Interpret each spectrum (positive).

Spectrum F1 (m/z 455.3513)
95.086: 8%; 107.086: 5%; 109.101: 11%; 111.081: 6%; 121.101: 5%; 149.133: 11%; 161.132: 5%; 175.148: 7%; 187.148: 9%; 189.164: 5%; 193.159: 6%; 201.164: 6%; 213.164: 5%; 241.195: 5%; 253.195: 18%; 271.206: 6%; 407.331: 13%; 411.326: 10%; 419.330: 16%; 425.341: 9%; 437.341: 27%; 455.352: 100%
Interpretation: Ion formula C30H47O3+; adduct and structure open. It comes off at 412 s.
Fragment ions: 95.086 C7H11+; 107.086 C8H11+; 109.101 C8H13+; 111.081 C7H11O+; 121.101 C9H13+; 149.133 C11H17+; 161.132 C12H17+; 175.148 C13H19+; 187.148 C14H19+; 189.164 C14H21+; 193.159 C13H21O+; 201.164 C15H21+; 213.164 C16H21+; 241.195 C18H25+; 253.195 C19H25+; 271.206 C19H27O+; 407.331 C29H43O+ loss of CH4O2; 411.326 C28H43O2+ loss of C2H4O; 419.330 C30H43O+ loss of 2 H2O; 425.341 C29H45O2+ loss of CH2O; 437.341 C30H45O2+ loss of H2O; 455.352 C30H47O3+ (precursor)

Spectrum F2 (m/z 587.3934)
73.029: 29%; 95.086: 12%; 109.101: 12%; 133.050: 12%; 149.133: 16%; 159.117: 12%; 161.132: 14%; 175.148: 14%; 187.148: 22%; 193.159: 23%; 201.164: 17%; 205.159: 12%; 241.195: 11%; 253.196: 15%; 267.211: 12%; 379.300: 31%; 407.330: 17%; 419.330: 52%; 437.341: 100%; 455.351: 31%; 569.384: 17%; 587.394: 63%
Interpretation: Ion formula C35H55O7+; adduct and structure open. It comes off at 413 s.
Fragment ions: 73.029 C3H5O2+; 95.086 C7H11+; 109.101 C8H13+; 133.050 C5H9O4+; 149.133 C11H17+; 159.117 C12H15+; 161.132 C12H17+; 175.148 C13H19+; 187.148 C14H19+; 193.159 C13H21O+; 201.164 C15H21+; 205.159 C14H21O+; 241.195 C18H25+; 253.196 C19H25+; 267.211 C20H27+; 379.300 C27H39O+; 407.330 C29H43O+; 419.330 C30H43O+; 437.341 C30H45O2+; 455.351 C30H47O3+; 569.384 C35H53O6+ loss of H2O; 587.394 C35H55O7+ (precursor)

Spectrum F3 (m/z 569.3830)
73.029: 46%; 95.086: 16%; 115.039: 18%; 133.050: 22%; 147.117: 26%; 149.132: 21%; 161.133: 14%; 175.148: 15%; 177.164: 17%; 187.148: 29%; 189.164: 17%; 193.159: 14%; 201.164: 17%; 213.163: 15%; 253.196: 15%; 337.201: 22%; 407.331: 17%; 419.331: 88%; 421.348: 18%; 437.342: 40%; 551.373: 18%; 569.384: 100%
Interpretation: Ion formula C35H53O6+; adduct and structure open. Likely class: Prenol lipids. It comes off at 413 s.
Fragment ions: 73.029 C3H5O2+; 95.086 C7H11+; 115.039 C5H7O3+; 133.050 C5H9O4+; 147.117 C11H15+; 149.132 C11H17+; 161.133 C12H17+; 175.148 C13H19+; 177.164 C13H21+; 187.148 C14H19+; 189.164 C14H21+; 193.159 C13H21O+; 201.164 C15H21+; 213.163 C16H21+; 253.196 C19H25+; 337.201 C19H29O5+; 407.331 C29H43O+; 419.331 C30H43O+; 421.348 C30H45O+; 437.342 C30H45O2+; 551.373 C35H51O5+ loss of H2O; 569.384 C35H53O6+ (precursor)

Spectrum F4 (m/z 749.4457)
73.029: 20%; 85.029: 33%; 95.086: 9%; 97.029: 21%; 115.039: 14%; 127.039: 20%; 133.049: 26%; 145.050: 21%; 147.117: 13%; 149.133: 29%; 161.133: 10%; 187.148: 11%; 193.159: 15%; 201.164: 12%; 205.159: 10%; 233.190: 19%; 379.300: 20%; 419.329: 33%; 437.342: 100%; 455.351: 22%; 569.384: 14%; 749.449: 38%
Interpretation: Ion formula C41H65O12+; adduct and structure open. It comes off at 413 s.
Fragment ions: 73.029 C3H5O2+; 85.029 C4H5O2+; 95.086 C7H11+; 97.029 C5H5O2+; 115.039 C5H7O3+; 127.039 C6H7O3+; 133.049 C5H9O4+; 147.117 C11H15+; 149.133 C11H17+; 161.133 C12H17+; 187.148 C14H19+; 193.159 C13H21O+; 201.164 C15H21+; 205.159 C14H21O+; 233.190 C16H25O+; 379.300 C27H39O+; 437.342 C30H45O2+; 455.351 C30H47O3+; 569.384 C35H53O6+; 749.449 C41H65O12+ (precursor)

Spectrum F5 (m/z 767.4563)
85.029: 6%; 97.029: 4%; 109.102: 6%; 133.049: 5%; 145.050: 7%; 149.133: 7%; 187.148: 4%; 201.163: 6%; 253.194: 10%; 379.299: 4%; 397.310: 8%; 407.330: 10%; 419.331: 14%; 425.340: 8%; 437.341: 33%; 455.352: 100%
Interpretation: Ion formula C41H67O13+; adduct and structure open. It comes off at 413 s.
Chance of each structure for C41H66O13 [M+H]+: CC1(C)CCC23COC4(C=CC5C6(C)CCC(OC7OCC(O)C(O)C7OC7OC(CO)C(O)C(O)C7O)C(C)(CO)C6CCC5(C)C4(C)CC2O)C3C1 (in silico) 10%; none of these 90%
Fragment ions: 85.029 C4H5O2+; 97.029 C5H5O2+; 109.102 C8H13+; 133.049 C5H9O4+; 149.133 C11H17+; 187.148 C14H19+; 201.163 C15H21+; 253.194 C19H25+; 379.299 C27H39O+; 397.310 C27H41O2+; 407.330 C29H43O+; 419.331 C30H43O+; 437.341 C30H45O2+; 455.352 C30H47O3+

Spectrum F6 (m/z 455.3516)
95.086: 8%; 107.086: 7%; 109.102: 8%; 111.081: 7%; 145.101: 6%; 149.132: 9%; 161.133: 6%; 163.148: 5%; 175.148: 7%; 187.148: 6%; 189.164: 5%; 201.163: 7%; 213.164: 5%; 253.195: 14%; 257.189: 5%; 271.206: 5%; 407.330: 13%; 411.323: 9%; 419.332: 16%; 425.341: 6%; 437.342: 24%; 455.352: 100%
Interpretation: Ion formula C30H47O3+; adduct and structure open. It comes off at 414 s.
Fragment ions: 95.086 C7H11+; 107.086 C8H11+; 109.102 C8H13+; 111.081 C7H11O+; 145.101 C11H13+; 149.132 C11H17+; 161.133 C12H17+; 163.148 C12H19+; 175.148 C13H19+; 189.164 C14H21+; 201.163 C15H21+; 213.164 C16H21+; 253.195 C19H25+; 271.206 C19H27O+; 407.330 C29H43O+ loss of CH4O2; 419.332 C30H43O+ loss of 2 H2O; 425.341 C29H45O2+ loss of CH2O; 437.342 C30H45O2+ loss of H2O; 455.352 C30H47O3+ (precursor)

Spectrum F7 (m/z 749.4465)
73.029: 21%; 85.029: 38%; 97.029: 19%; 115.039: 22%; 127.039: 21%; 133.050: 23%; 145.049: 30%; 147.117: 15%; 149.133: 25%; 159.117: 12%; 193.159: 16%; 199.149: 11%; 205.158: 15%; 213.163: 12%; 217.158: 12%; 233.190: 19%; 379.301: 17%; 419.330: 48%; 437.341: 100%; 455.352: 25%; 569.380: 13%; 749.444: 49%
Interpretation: Ion formula C41H65O12+; adduct and structure open. It comes off at 414 s.
Fragment ions: 73.029 C3H5O2+; 85.029 C4H5O2+; 97.029 C5H5O2+; 115.039 C5H7O3+; 127.039 C6H7O3+; 133.050 C5H9O4+; 147.117 C11H15+; 149.133 C11H17+; 159.117 C12H15+; 193.159 C13H21O+; 199.149 C15H19+; 205.158 C14H21O+; 213.163 C16H21+; 217.158 C15H21O+; 233.190 C16H25O+; 379.301 C27H39O+; 419.330 C30H43O+; 437.341 C30H45O2+; 455.352 C30H47O3+; 749.444 C41H65O12+ (precursor)

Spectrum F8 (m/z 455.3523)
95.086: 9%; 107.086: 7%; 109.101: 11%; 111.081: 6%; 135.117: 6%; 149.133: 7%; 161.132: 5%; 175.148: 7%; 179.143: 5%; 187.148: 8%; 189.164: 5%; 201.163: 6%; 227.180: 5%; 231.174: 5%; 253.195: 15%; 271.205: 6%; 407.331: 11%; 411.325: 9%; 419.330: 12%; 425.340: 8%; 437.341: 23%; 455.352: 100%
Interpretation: Ion formula C30H47O3+; adduct and structure open. It comes off at 414 s.
Fragment ions: 95.086 C7H11+; 107.086 C8H11+; 109.101 C8H13+; 111.081 C7H11O+; 135.117 C10H15+; 149.133 C11H17+; 161.132 C12H17+; 175.148 C13H19+; 179.143 C12H19O+; 187.148 C14H19+; 189.164 C14H21+; 201.163 C15H21+; 227.180 C17H23+; 231.174 C16H23O+; 253.195 C19H25+; 271.205 C19H27O+; 407.331 C29H43O+ loss of CH4O2; 411.325 C28H43O2+ loss of C2H4O; 419.330 C30H43O+ loss of 2 H2O; 425.340 C29H45O2+ loss of CH2O; 437.341 C30H45O2+ loss of H2O; 455.352 C30H47O3+ (precursor)

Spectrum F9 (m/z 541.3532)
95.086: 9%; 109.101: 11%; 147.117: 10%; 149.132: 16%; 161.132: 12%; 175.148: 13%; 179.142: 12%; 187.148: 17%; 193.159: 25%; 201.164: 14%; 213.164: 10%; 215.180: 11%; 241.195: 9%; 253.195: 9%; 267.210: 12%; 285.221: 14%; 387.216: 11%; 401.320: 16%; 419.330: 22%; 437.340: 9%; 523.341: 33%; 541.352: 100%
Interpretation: Ion formula probably C33H49O6+. It comes off at 415 s.
Fragment ions: 95.086 C7H11+; 109.101 C8H13+; 147.117 C11H15+; 149.132 C11H17+; 161.132 C12H17+; 175.148 C13H19+; 187.148 C14H19+; 193.159 C13H21O+; 201.164 C15H21+; 213.164 C16H21+; 215.180 C16H23+; 241.195 C18H25+; 253.195 C19H25+; 267.210 C20H27+; 285.221 C20H29O+; 387.216 C23H31O5+; 401.320 C30H41+; 419.330 C30H43O+; 523.341 C33H47O5+ loss of H2O; 541.352 C33H49O6+ (precursor)

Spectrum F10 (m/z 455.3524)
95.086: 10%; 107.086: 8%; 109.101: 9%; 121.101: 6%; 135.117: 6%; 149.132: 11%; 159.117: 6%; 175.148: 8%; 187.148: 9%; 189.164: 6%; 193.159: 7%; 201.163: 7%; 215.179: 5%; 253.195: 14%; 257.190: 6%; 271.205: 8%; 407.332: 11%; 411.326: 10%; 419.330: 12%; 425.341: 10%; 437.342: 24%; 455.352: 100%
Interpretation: Ion formula C30H47O3+; adduct and structure open. It comes off at 415 s.
Fragment ions: 95.086 C7H11+; 107.086 C8H11+; 109.101 C8H13+; 121.101 C9H13+; 135.117 C10H15+; 149.132 C11H17+; 159.117 C12H15+; 175.148 C13H19+; 187.148 C14H19+; 189.164 C14H21+; 193.159 C13H21O+; 215.179 C16H23+; 253.195 C19H25+; 257.190 C18H25O+; 271.205 C19H27O+; 407.332 C29H43O+ loss of CH4O2; 411.326 C28H43O2+ loss of C2H4O; 419.330 C30H43O+ loss of 2 H2O; 425.341 C29H45O2+ loss of CH2O; 437.342 C30H45O2+ loss of H2O; 455.352 C30H47O3+ (precursor)

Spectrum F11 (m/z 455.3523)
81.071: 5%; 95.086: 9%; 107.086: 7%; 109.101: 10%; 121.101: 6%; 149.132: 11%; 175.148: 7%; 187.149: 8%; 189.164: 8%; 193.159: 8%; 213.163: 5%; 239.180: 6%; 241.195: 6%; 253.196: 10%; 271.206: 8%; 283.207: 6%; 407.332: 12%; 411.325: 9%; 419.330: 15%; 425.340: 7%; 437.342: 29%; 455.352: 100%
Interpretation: Ion formula C30H47O3+; adduct and structure open. It comes off at 416 s.
Fragment ions: 81.071 C6H9+; 95.086 C7H11+; 107.086 C8H11+; 109.101 C8H13+; 121.101 C9H13+; 149.132 C11H17+; 175.148 C13H19+; 187.149 C14H19+; 189.164 C14H21+; 193.159 C13H21O+; 213.163 C16H21+; 239.180 C18H23+; 241.195 C18H25+; 253.196 C19H25+; 271.206 C19H27O+; 283.207 C20H27O+; 407.332 C29H43O+ loss of CH4O2; 411.325 C28H43O2+ loss of C2H4O; 419.330 C30H43O+ loss of 2 H2O; 437.342 C30H45O2+ loss of H2O; 455.352 C30H47O3+ (precursor)

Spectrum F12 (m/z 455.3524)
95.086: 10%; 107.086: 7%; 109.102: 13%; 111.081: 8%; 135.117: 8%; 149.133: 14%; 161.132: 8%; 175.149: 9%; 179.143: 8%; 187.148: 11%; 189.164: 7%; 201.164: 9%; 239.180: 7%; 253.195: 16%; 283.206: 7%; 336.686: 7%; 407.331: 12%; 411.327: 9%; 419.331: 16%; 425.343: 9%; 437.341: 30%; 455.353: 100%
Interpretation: Ion formula C30H47O3+; adduct and structure open. It comes off at 417 s.
Fragment ions: 95.086 C7H11+; 107.086 C8H11+; 109.102 C8H13+; 111.081 C7H11O+; 135.117 C10H15+; 149.133 C11H17+; 161.132 C12H17+; 175.149 C13H19+; 179.143 C12H19O+; 187.148 C14H19+; 189.164 C14H21+; 201.164 C15H21+; 239.180 C18H23+; 253.195 C19H25+; 283.206 C20H27O+; 407.331 C29H43O+ loss of CH4O2; 411.327 C28H43O2+ loss of C2H4O; 419.331 C30H43O+ loss of 2 H2O; 425.343 C29H45O2+ loss of CH2O; 437.341 C30H45O2+ loss of H2O; 455.353 C30H47O3+ (precursor)

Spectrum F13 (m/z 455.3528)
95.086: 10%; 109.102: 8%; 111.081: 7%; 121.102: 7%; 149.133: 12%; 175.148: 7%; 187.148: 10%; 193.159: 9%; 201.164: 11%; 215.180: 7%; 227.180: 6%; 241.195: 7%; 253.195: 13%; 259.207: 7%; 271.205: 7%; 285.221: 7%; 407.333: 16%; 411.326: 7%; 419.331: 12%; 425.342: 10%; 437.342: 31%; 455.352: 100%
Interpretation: Ion formula C30H47O3+; adduct and structure open. It comes off at 417 s.
Fragment ions: 95.086 C7H11+; 109.102 C8H13+; 111.081 C7H11O+; 121.102 C9H13+; 149.133 C11H17+; 175.148 C13H19+; 187.148 C14H19+; 193.159 C13H21O+; 201.164 C15H21+; 215.180 C16H23+; 227.180 C17H23+; 241.195 C18H25+; 253.195 C19H25+; 259.207 C18H27O+; 271.205 C19H27O+; 285.221 C20H29O+; 407.333 C29H43O+ loss of CH4O2; 411.326 C28H43O2+ loss of C2H4O; 419.331 C30H43O+ loss of 2 H2O; 425.342 C29H45O2+ loss of CH2O; 437.342 C30H45O2+ loss of H2O; 455.352 C30H47O3+ (precursor)

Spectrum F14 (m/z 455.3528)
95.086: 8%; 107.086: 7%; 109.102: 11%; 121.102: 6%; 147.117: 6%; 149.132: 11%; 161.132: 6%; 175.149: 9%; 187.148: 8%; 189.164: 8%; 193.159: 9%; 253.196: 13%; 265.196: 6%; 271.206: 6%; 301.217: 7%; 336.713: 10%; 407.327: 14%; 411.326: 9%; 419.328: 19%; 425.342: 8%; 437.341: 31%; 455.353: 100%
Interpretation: Ion formula C30H47O3+; adduct and structure open. It comes off at 418 s.
Fragment ions: 95.086 C7H11+; 107.086 C8H11+; 109.102 C8H13+; 121.102 C9H13+; 147.117 C11H15+; 149.132 C11H17+; 161.132 C12H17+; 175.149 C13H19+; 187.148 C14H19+; 189.164 C14H21+; 193.159 C13H21O+; 253.196 C19H25+; 265.196 C20H25+; 271.206 C19H27O+; 301.217 C20H29O2+; 411.326 C28H43O2+ loss of C2H4O; 425.342 C29H45O2+ loss of CH2O; 437.341 C30H45O2+ loss of H2O; 455.353 C30H47O3+ (precursor)

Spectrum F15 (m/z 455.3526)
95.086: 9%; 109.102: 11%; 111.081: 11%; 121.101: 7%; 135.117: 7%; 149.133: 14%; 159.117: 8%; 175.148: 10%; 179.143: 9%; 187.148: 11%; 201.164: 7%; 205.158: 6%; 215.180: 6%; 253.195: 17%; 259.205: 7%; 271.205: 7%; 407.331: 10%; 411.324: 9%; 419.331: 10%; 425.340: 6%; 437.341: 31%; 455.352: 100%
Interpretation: Ion formula C30H47O3+; adduct and structure open. It comes off at 419 s.
Fragment ions: 95.086 C7H11+; 109.102 C8H13+; 111.081 C7H11O+; 121.101 C9H13+; 135.117 C10H15+; 149.133 C11H17+; 159.117 C12H15+; 175.148 C13H19+; 179.143 C12H19O+; 187.148 C14H19+; 201.164 C15H21+; 205.158 C14H21O+; 215.180 C16H23+; 253.195 C19H25+; 271.205 C19H27O+; 407.331 C29H43O+ loss of CH4O2; 419.331 C30H43O+ loss of 2 H2O; 437.341 C30H45O2+ loss of H2O; 455.352 C30H47O3+ (precursor)

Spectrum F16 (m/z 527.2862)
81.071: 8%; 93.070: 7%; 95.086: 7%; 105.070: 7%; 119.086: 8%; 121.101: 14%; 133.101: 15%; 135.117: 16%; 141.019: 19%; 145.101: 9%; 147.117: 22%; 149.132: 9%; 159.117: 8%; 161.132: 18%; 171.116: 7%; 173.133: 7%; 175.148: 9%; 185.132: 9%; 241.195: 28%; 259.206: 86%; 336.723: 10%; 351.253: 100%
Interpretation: Ion formula C27H43O10+; adduct and structure open. It comes off at 419 s.
Fragment ions: 81.071 C6H9+; 93.070 C7H9+; 95.086 C7H11+; 105.070 C8H9+; 119.086 C9H11+; 121.101 C9H13+; 133.101 C10H13+; 135.117 C10H15+; 141.019 C6H5O4+; 145.101 C11H13+; 147.117 C11H15+; 149.132 C11H17+; 159.117 C12H15+; 161.132 C12H17+; 171.116 C13H15+; 173.133 C13H17+; 175.148 C13H19+; 185.132 C14H17+; 241.195 C18H25+; 259.206 C18H27O+; 351.253 C21H35O4+

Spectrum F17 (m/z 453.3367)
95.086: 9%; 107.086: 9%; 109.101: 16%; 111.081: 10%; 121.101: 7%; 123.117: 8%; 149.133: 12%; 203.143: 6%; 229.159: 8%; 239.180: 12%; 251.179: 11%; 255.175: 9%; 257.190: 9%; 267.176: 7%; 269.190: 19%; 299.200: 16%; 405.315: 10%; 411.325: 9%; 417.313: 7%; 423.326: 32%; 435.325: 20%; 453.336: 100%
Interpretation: Ion formula C30H45O3+; adduct and structure open. It comes off at 419 s.
Fragment ions: 95.086 C7H11+; 107.086 C8H11+; 109.101 C8H13+; 111.081 C7H11O+; 121.101 C9H13+; 123.117 C9H15+; 149.133 C11H17+; 203.143 C14H19O+; 229.159 C16H21O+; 239.180 C18H23+; 251.179 C19H23+; 255.175 C18H23O+; 257.190 C18H25O+; 267.176 C19H23O+; 269.190 C19H25O+; 299.200 C20H27O2+; 405.315 C29H41O+ loss of CH4O2; 411.325 C28H43O2+ loss of C2H2O; 423.326 C29H43O2+ loss of CH2O; 435.325 C30H43O2+ loss of H2O; 453.336 C30H45O3+ (precursor)

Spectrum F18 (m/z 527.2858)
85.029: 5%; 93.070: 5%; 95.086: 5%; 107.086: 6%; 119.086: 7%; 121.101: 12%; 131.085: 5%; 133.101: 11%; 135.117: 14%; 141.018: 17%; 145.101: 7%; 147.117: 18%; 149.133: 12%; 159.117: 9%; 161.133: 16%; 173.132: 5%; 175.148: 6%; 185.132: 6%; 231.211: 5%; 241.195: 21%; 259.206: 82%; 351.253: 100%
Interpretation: Ion formula C27H43O10+; adduct and structure open. It comes off at 419 s.
Fragment ions: 85.029 C4H5O2+; 93.070 C7H9+; 95.086 C7H11+; 107.086 C8H11+; 119.086 C9H11+; 121.101 C9H13+; 131.085 C10H11+; 133.101 C10H13+; 135.117 C10H15+; 141.018 C6H5O4+; 145.101 C11H13+; 147.117 C11H15+; 149.133 C11H17+; 159.117 C12H15+; 161.133 C12H17+; 173.132 C13H17+; 175.148 C13H19+; 185.132 C14H17+; 231.211 C17H27+; 241.195 C18H25+; 259.206 C18H27O+; 351.253 C21H35O4+

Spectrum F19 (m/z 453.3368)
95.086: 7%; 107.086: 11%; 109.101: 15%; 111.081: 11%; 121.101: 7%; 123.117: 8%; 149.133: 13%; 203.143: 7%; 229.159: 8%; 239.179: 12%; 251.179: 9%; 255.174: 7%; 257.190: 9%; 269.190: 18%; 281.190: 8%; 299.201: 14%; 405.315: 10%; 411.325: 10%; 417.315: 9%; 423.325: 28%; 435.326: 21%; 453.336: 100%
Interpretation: Ion formula C30H45O3+; adduct and structure open. It comes off at 420 s.
Fragment ions: 95.086 C7H11+; 107.086 C8H11+; 109.101 C8H13+; 111.081 C7H11O+; 121.101 C9H13+; 123.117 C9H15+; 149.133 C11H17+; 203.143 C14H19O+; 229.159 C16H21O+; 239.179 C18H23+; 251.179 C19H23+; 255.174 C18H23O+; 257.190 C18H25O+; 269.190 C19H25O+; 281.190 C20H25O+; 299.201 C20H27O2+; 405.315 C29H41O+ loss of CH4O2; 411.325 C28H43O2+ loss of C2H2O; 417.315 C30H41O+ loss of 2 H2O; 423.325 C29H43O2+ loss of CH2O; 435.326 C30H43O2+ loss of H2O; 453.336 C30H45O3+ (precursor)

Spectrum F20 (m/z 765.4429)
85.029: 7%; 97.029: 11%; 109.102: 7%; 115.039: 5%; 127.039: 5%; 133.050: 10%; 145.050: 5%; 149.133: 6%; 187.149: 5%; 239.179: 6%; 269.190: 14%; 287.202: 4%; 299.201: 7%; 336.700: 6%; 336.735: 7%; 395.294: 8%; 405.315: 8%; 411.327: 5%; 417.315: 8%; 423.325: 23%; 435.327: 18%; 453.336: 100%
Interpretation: Ion formula C41H65O13+; adduct and structure open. It comes off at 420 s.
Fragment ions: 85.029 C4H5O2+; 97.029 C5H5O2+; 109.102 C8H13+; 115.039 C5H7O3+; 127.039 C6H7O3+; 133.050 C5H9O4+; 149.133 C11H17+; 187.149 C14H19+; 239.179 C18H23+; 269.190 C19H25O+; 287.202 C19H27O2+; 299.201 C20H27O2+; 395.294 C27H39O2+; 405.315 C29H41O+; 411.327 C28H43O2+; 417.315 C30H41O+; 423.325 C29H43O2+; 435.327 C30H43O2+; 453.336 C30H45O3+

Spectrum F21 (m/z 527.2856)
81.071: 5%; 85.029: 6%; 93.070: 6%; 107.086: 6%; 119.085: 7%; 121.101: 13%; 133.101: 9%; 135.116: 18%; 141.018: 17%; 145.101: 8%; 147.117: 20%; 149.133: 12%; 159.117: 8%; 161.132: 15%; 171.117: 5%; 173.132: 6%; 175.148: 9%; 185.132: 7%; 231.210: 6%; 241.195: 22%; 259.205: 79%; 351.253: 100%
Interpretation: Ion formula C27H43O10+; adduct and structure open. It comes off at 420 s.
Fragment ions: 81.071 C6H9+; 85.029 C4H5O2+; 93.070 C7H9+; 107.086 C8H11+; 119.085 C9H11+; 121.101 C9H13+; 133.101 C10H13+; 135.116 C10H15+; 141.018 C6H5O4+; 145.101 C11H13+; 147.117 C11H15+; 149.133 C11H17+; 159.117 C12H15+; 161.132 C12H17+; 171.117 C13H15+; 173.132 C13H17+; 175.148 C13H19+; 185.132 C14H17+; 231.210 C17H27+; 241.195 C18H25+; 259.205 C18H27O+; 351.253 C21H35O4+

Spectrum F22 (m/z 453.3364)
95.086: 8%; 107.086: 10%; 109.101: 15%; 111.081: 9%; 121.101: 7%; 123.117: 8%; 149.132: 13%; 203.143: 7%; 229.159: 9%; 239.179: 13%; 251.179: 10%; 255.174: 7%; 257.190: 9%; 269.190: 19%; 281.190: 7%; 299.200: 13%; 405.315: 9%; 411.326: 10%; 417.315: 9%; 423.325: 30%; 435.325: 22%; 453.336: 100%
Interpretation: Ion formula C30H45O3+; adduct and structure open. It comes off at 421 s.
Fragment ions: 95.086 C7H11+; 107.086 C8H11+; 109.101 C8H13+; 111.081 C7H11O+; 121.101 C9H13+; 123.117 C9H15+; 149.132 C11H17+; 203.143 C14H19O+; 229.159 C16H21O+; 239.179 C18H23+; 251.179 C19H23+; 255.174 C18H23O+; 257.190 C18H25O+; 269.190 C19H25O+; 281.190 C20H25O+; 299.200 C20H27O2+; 405.315 C29H41O+ loss of CH4O2; 411.326 C28H43O2+ loss of C2H2O; 417.315 C30H41O+ loss of 2 H2O; 423.325 C29H43O2+ loss of CH2O; 435.325 C30H43O2+ loss of H2O; 453.336 C30H45O3+ (precursor)

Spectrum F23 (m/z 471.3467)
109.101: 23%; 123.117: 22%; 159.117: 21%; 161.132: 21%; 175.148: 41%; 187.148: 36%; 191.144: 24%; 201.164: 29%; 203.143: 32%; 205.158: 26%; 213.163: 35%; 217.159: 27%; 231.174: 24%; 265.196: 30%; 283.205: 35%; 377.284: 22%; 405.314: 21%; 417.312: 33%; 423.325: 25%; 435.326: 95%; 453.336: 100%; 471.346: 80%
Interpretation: Ion formula C30H47O4+; adduct and structure open. It comes off at 421 s.
Fragment ions: 109.101 C8H13+; 123.117 C9H15+; 159.117 C12H15+; 161.132 C12H17+; 175.148 C13H19+; 187.148 C14H19+; 191.144 C13H19O+; 201.164 C15H21+; 203.143 C14H19O+; 205.158 C14H21O+; 213.163 C16H21+; 217.159 C15H21O+; 231.174 C16H23O+; 265.196 C20H25+; 283.205 C20H27O+; 377.284 C27H37O+ loss of C3H10O3; 405.314 C29H41O+ loss of CH6O3; 423.325 C29H43O2+ loss of CH4O2; 435.326 C30H43O2+ loss of 2 H2O; 453.336 C30H45O3+ loss of H2O; 471.346 C30H47O4+ (precursor)

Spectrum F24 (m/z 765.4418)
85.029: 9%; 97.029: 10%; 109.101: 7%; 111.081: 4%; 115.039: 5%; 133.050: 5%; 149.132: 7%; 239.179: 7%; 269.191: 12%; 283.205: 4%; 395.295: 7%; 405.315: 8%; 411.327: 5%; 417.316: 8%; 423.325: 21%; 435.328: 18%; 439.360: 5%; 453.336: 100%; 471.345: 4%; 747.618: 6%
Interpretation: Ion formula C41H65O13+; adduct and structure open. It comes off at 421 s.
Fragment ions: 85.029 C4H5O2+; 97.029 C5H5O2+; 109.101 C8H13+; 111.081 C7H11O+; 115.039 C5H7O3+; 133.050 C5H9O4+; 149.132 C11H17+; 239.179 C18H23+; 269.191 C19H25O+; 283.205 C20H27O+; 395.295 C27H39O2+; 405.315 C29H41O+; 411.327 C28H43O2+; 417.316 C30H41O+; 423.325 C29H43O2+; 435.328 C30H43O2+; 439.360 C30H47O2+; 453.336 C30H45O3+

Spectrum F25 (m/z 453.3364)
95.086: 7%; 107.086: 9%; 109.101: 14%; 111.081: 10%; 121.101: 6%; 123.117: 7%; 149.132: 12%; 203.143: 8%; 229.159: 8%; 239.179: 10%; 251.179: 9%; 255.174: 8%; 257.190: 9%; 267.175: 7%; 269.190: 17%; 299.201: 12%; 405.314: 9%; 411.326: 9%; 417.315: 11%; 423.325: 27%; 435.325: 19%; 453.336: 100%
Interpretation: Ion formula C30H45O3+; adduct and structure open. Possibly an in-source product of F20. It comes off at 422 s.
Fragment ions: 95.086 C7H11+; 107.086 C8H11+; 109.101 C8H13+; 111.081 C7H11O+; 121.101 C9H13+; 123.117 C9H15+; 149.132 C11H17+; 203.143 C14H19O+; 229.159 C16H21O+; 239.179 C18H23+; 251.179 C19H23+; 255.174 C18H23O+; 257.190 C18H25O+; 267.175 C19H23O+; 269.190 C19H25O+; 299.201 C20H27O2+; 405.314 C29H41O+ loss of CH4O2; 411.326 C28H43O2+ loss of C2H2O; 417.315 C30H41O+ loss of 2 H2O; 423.325 C29H43O2+ loss of CH2O; 435.325 C30H43O2+ loss of H2O; 453.336 C30H45O3+ (precursor)

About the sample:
Organism or sample type: Anthyllis vulneraria
Acquired on: Orbitrap Fusion
Study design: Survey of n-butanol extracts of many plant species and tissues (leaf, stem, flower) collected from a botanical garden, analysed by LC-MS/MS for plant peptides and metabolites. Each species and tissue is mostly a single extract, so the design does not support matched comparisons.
Setting: botanical garden, adult live plants
Data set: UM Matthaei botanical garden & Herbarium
Tags: Plant peptides
